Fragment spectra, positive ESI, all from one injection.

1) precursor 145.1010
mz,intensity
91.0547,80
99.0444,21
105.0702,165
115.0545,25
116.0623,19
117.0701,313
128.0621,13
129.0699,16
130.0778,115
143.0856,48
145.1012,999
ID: The ion is C11H13+. Confidence 1.00. Elutes at 643 s.
Peak formulas, by exact mass: m/z 145.1012 C11H13+ (precursor); m/z 130.0778 C10H10+•; m/z 129.0699 C10H9+ (loss of CH4); m/z 117.0701 C9H9+ (loss of C2H4); m/z 115.0545 C9H7+ (loss of C2H6); m/z 105.0702 C8H9+ (loss of C3H4); m/z 91.0547 C7H7+ (loss of C4H6)

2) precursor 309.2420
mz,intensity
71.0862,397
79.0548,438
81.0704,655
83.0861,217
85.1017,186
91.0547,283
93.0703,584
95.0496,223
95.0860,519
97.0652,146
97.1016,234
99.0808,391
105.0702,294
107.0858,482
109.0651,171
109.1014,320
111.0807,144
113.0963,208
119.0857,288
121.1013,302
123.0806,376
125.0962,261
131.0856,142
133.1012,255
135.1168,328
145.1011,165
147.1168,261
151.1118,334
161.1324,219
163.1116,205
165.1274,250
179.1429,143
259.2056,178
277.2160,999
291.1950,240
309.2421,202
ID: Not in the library, but it fragments like FA 18:3;O offset by +14.0157 = +CH2. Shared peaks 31, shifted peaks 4. So [M+H]+ of C19H32O3. Likely change: one more CH2 (methylated form or homolog). The formula is firmer than the structure. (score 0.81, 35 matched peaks). Elutes at 644 s.
Peak formulas, by exact mass: m/z 309.2421 C19H33O3+ (precursor); m/z 277.2160 C18H29O2+ (loss of CH4O); m/z 179.1429 C12H19O+; m/z 165.1274 C11H17O+; m/z 163.1116 C11H15O+; m/z 161.1324 C12H17+; m/z 151.1118 C10H15O+; m/z 147.1168 C11H15+; m/z 145.1011 C11H13+; m/z 135.1168 C10H15+; m/z 133.1012 C10H13+; m/z 131.0856 C10H11+; m/z 125.0962 C8H13O+; m/z 123.0806 C8H11O+; m/z 121.1013 C9H13+; m/z 119.0857 C9H11+; m/z 113.0963 C7H13O+; m/z 111.0807 C7H11O+; m/z 109.1014 C8H13+; m/z 109.0651 C7H9O+; m/z 107.0858 C8H11+; m/z 105.0702 C8H9+; m/z 99.0808 C6H11O+; m/z 97.1016 C7H13+; m/z 97.0652 C6H9O+; m/z 95.0860 C7H11+; m/z 95.0496 C6H7O+; m/z 93.0703 C7H9+; m/z 91.0547 C7H7+; m/z 85.1017 C6H13+; m/z 83.0861 C6H11+; m/z 81.0704 C6H9+; m/z 79.0548 C6H7+; m/z 71.0862 C5H11+

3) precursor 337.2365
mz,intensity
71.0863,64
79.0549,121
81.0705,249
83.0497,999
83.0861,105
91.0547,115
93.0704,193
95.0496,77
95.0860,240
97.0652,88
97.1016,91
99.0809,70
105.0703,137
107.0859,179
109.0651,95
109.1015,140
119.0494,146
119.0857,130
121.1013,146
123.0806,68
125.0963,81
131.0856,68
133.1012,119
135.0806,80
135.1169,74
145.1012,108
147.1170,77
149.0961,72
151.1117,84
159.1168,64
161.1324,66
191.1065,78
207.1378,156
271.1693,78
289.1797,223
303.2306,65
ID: Ion C20H33O4+, likely [M+H]+ of C20H32O4; structure open. Confidence 0.84. Elutes at 647 s.
Peak formulas, by exact mass: m/z 289.1797 C18H25O3+ (loss of C2H8O); m/z 271.1693 C18H23O2+ (loss of C2H10O2); m/z 207.1378 C13H19O2+; m/z 191.1065 C12H15O2+; m/z 161.1324 C12H17+; m/z 159.1168 C12H15+; m/z 151.1117 C10H15O+; m/z 149.0961 C10H13O+; m/z 147.1170 C11H15+; m/z 145.1012 C11H13+; m/z 135.1169 C10H15+; m/z 135.0806 C9H11O+; m/z 133.1012 C10H13+; m/z 131.0856 C10H11+; m/z 125.0963 C8H13O+; m/z 123.0806 C8H11O+; m/z 121.1013 C9H13+; m/z 119.0857 C9H11+; m/z 119.0494 C8H7O+; m/z 109.1015 C8H13+; m/z 109.0651 C7H9O+; m/z 107.0859 C8H11+; m/z 105.0703 C8H9+; m/z 99.0809 C6H11O+; m/z 97.1016 C7H13+; m/z 97.0652 C6H9O+; m/z 95.0860 C7H11+; m/z 95.0496 C6H7O+; m/z 93.0704 C7H9+; m/z 91.0547 C7H7+; m/z 83.0861 C6H11+; m/z 83.0497 C5H7O+; m/z 81.0705 C6H9+; m/z 79.0549 C6H7+; m/z 71.0863 C5H11+

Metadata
Species: Streptomyces clavuligerus
Strain: ATCC 27064
Data set: Streptomyces clavuligerus Lab
Keywords: Specialized metabolites
